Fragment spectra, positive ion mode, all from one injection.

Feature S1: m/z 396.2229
249.0609, int 0.06
231.0498, int 0.16
189.0396, int 0.04 (C7H9O6+)
159.0291, int 0.12 (C6H7O5+)
145.0496, int 0.33 (C6H9O4+)
127.0391, int 0.68 (C6H7O3+)
109.0288, int 0.32 (C6H5O2+)
105.0186, int 0.79 (C3H5O4+)
99.0444, int 0.11 (C5H7O2+)
97.0289, int 0.35 (C5H5O2+)
87.0083, int 0.54 (C3H3O3+)
85.0290, int 1.00 (C4H5O2+)
81.0342, int 0.21 (C5H5O+)
73.0291, int 0.06 (C3H5O2+)
71.0499, int 0.04 (C4H7O+)
69.0343, int 0.36 (C4H5O+)
61.0293, int 0.07 (C2H5O2+)
57.0343, int 0.05 (C3H5O+)
55.0187, int 0.08 (C3H3O+)
53.0394, int 0.05 (C4H5+)
-> C17H34NO9+; most likely C17H30O9 as [M+NH4]+. No structure assigned. Likely class: Fatty Acyls. Confidence 0.98. Energy setting: 27.5.
Candidates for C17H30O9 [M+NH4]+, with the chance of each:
- 0.17 CCCCCCCCOC1OC(COC(=O)CC(=O)O)C(O)C(O)C1O (in silico)
- 0.83 none of these

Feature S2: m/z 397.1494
397.1481, int 0.12 (C19H25O9+ (precursor))
161.0963, int 0.07 (C11H13O+)
149.0961, int 0.40 (C10H13O+)
147.0802, int 0.06 (C10H11O+)
145.1011, int 0.07 (C11H13+)
131.0856, int 0.11 (C10H11+)
129.0183, int 0.08 (C5H5O4+)
127.0391, int 0.21 (C6H7O3+)
121.1014, int 1.00 (C9H13+)
121.0652, int 0.10 (C8H9O+)
119.0857, int 0.15 (C9H11+)
109.0652, int 0.07 (C7H9O+)
109.0287, int 0.17 (C6H5O2+)
107.0859, int 0.24 (C8H11+)
105.0703, int 0.28 (C8H9+)
97.0288, int 0.10 (C5H5O2+)
95.0862, int 0.06 (C7H11+)
95.0497, int 0.22 (C6H7O+)
93.0704, int 0.75 (C7H9+)
91.0548, int 0.26 (C7H7+)
87.0082, int 0.10 (C3H3O3+)
85.0290, int 0.18 (C4H5O2+)
81.0705, int 0.10 (C6H9+)
81.0341, int 0.25 (C5H5O+)
79.0549, int 0.31 (C6H7+)
69.0343, int 0.22 (C4H5O+)
68.9978, int 0.08 (C3HO2+)
67.0550, int 0.06 (C5H7+)
-> The ion is C19H25O9+. Confidence 0.95. Energy setting: 27.5.

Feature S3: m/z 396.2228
249.0605, int 0.13
231.0499, int 0.42
159.0292, int 0.09 (C6H7O5+)
147.0288, int 0.07 (C5H7O5+)
145.0495, int 0.35 (C6H9O4+)
129.0186, int 0.09 (C5H5O4+)
127.0390, int 0.73 (C6H7O3+)
121.1015, int 0.07 (C9H13+)
119.0860, int 0.05 (C9H11+)
111.0443, int 0.06 (C6H7O2+)
109.0287, int 0.36 (C6H5O2+)
105.0186, int 0.20 (C3H5O4+)
99.0446, int 0.18 (C5H7O2+)
97.0288, int 0.29 (C5H5O2+)
93.0703, int 0.10 (C7H9+)
87.0082, int 0.20 (C3H3O3+)
85.0290, int 1.00 (C4H5O2+)
81.0706, int 0.05 (C6H9+)
81.0342, int 0.31 (C5H5O+)
79.0548, int 0.06 (C6H7+)
73.0291, int 0.05 (C3H5O2+)
71.0499, int 0.08 (C4H7O+)
69.9590, int 0.05
69.0343, int 0.37 (C4H5O+)
61.0292, int 0.07 (C2H5O2+)
57.0344, int 0.07 (C3H5O+)
55.0187, int 0.08 (C3H3O+)
53.0394, int 0.06 (C4H5+)
-> C17H34NO9+; most likely C17H30O9 as [M+NH4]+. No structure assigned. Likely class: Fatty Acyls. Confidence 0.95. Energy setting: 27.5.
Candidates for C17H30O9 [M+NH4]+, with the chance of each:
- 0.17 CCCCCCCCOC1OC(COC(=O)CC(=O)O)C(O)C(O)C1O (in silico)
- 0.83 none of these

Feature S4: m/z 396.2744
396.2768, int 0.85 (C22H38NO5+ (precursor))
384.0233, int 0.34
301.2172, int 0.56 (C20H29O2+ loss of C2H9NO3)
221.1537, int 0.35 (C14H21O2+)
193.1588, int 0.58 (C13H21O+)
175.1479, int 0.43 (C13H19+)
173.1328, int 0.69 (C13H17+)
159.1174, int 0.36 (C12H15+)
145.1011, int 0.56 (C11H13+)
133.1015, int 0.43 (C10H13+)
128.0913, int 0.31
121.1012, int 1.00 (C9H13+)
119.0854, int 0.58 (C9H11+)
105.0706, int 0.34 (C8H9+)
95.0856, int 0.40 (C7H11+)
93.0705, int 0.36 (C7H9+)
81.0707, int 0.47 (C6H9+)
79.0548, int 0.47 (C6H7+)
69.9007, int 0.28
69.0708, int 0.27 (C5H9+)
67.0549, int 0.44 (C5H7+)
55.0549, int 0.39 (C4H7+)
-> The ion is C22H38NO5+. Likely class: Prenol lipids. Confidence 1.00. Energy setting: 27.5.
Candidates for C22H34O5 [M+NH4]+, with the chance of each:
- 0.30 Pleuromutilin, C=CC1(C)CC(OC(=O)CO)C2(C)C(C)CCC3(CCC(=O)C32)C(C)C1O
- 0.70 none of these

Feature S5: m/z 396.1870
231.0496, int 0.16
213.0393, int 0.04 (C9H9O6+)
193.0318, int 0.07
190.0705, int 0.06 (C7H12NO5+)
163.0389, int 0.05 (C9H7O3+)
159.0285, int 0.16 (C6H7O5+)
145.0495, int 0.38 (C6H9O4+)
131.1066, int 0.24 (C7H15O2+)
129.0183, int 0.05 (C5H5O4+)
127.0390, int 0.76 (C6H7O3+)
109.0288, int 0.30 (C6H5O2+)
105.0185, int 0.75 (C3H5O4+)
99.0445, int 0.15 (C5H7O2+)
97.0288, int 0.41 (C5H5O2+)
87.0083, int 0.49 (C3H3O3+)
85.0290, int 1.00 (C4H5O2+)
84.0451, int 0.05
81.0341, int 0.24 (C5H5O+)
73.0656, int 0.11 (C4H9O+)
73.0290, int 0.08 (C3H5O2+)
71.0499, int 0.07 (C4H7O+)
69.0342, int 0.34 (C4H5O+)
68.9977, int 0.05 (C3HO2+)
61.0291, int 0.07 (C2H5O2+)
57.0344, int 0.14 (C3H5O+)
55.0186, int 0.10 (C3H3O+)
53.0394, int 0.09 (C4H5+)
-> C16H30NO10+; most likely C16H26O10 as [M+NH4]+. No structure assigned. Confidence 0.99. Energy setting: 27.5.
Candidates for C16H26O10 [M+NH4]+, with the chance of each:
- 0.17 CCCCCCC(=O)OC1OC(COC(=O)CC(=O)O)C(O)C(O)C1O (in silico)
- 0.83 none of these

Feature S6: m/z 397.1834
397.1830, int 0.70 (C18H30NaO8+ (precursor))
235.1303, int 1.00 (C12H20NaO3+)
185.0421, int 0.10 (C6H10NaO5+)
-> C18H30NaO8+; most likely C18H30O8 as [M+Na]+. No structure assigned. Confidence 0.99. Energy setting: 27.5.

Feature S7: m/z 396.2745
301.2161, int 0.21 (C20H29O2+ loss of C2H9NO3)
283.2058, int 0.20 (C20H27O+)
255.2107, int 0.15 (C19H27+)
199.1483, int 0.18 (C15H19+)
191.1429, int 0.25 (C13H19O+)
185.1325, int 0.12 (C14H17+)
173.1324, int 0.37 (C13H17+)
171.1167, int 0.15 (C13H15+)
163.1482, int 0.13 (C12H19+)
161.1326, int 0.14 (C12H17+)
159.1169, int 0.24 (C12H15+)
157.1011, int 0.23 (C12H13+)
147.1168, int 0.17 (C11H15+)
145.1012, int 0.28 (C11H13+)
133.1013, int 0.23 (C10H13+)
131.0857, int 0.33 (C10H11+)
121.1013, int 0.17 (C9H13+)
121.0650, int 0.16 (C8H9O+)
119.0857, int 1.00 (C9H11+)
109.1016, int 0.15 (C8H13+)
107.0859, int 0.24 (C8H11+)
105.0702, int 0.40 (C8H9+)
95.0860, int 0.29 (C7H11+)
93.0705, int 0.20 (C7H9+)
91.0548, int 0.22 (C7H7+)
81.0706, int 0.42 (C6H9+)
79.0550, int 0.13 (C6H7+)
69.0706, int 0.15 (C5H9+)
-> C22H38NO5+; most likely C22H34O5 as [M+NH4]+. No structure assigned. Likely class: Prenol lipids. Confidence 0.97. Energy setting: 27.5.

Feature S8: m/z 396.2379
347.1851, int 0.27 (C20H27O5+ loss of CH7NO)
329.1742, int 1.00 (C20H25O4+ loss of CH9NO2)
311.1635, int 0.50
301.1796, int 0.39 (C19H25O3+ loss of C2H9NO3)
287.1637, int 0.26 (C18H23O3+)
283.1692, int 0.38 (C19H23O2+)
269.1544, int 0.17 (C18H21O2+)
245.1175, int 0.16
213.1275, int 0.19 (C15H17O+)
199.1119, int 0.22 (C14H15O+)
175.1118, int 0.18 (C12H15O+)
171.1168, int 0.37 (C13H15+)
157.1017, int 0.25 (C12H13+)
149.0963, int 0.15 (C10H13O+)
147.1167, int 0.15 (C11H15+)
145.1013, int 0.18 (C11H13+)
143.0857, int 0.19 (C11H11+)
135.0804, int 0.50 (C9H11O+)
133.1013, int 0.20 (C10H13+)
119.0858, int 0.23 (C9H11+)
111.0441, int 0.25 (C6H7O2+)
107.0858, int 0.19 (C8H11+)
105.0704, int 0.19 (C8H9+)
93.0704, int 0.21 (C7H9+)
91.0548, int 0.17 (C7H7+)
83.0498, int 0.20 (C5H7O+)
81.0702, int 0.25 (C6H9+)
69.0706, int 0.16 (C5H9+)
-> C21H34NO6+; most likely C21H30O6 as [M+NH4]+. No structure assigned. Confidence 0.99. Energy setting: 27.5.

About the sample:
Species named by the depositors: Leonurus japonicus
MS platform: Q Exactive
Project: Reference metabolome of Leonurus japonicus, several tissues, redundant spectra removed
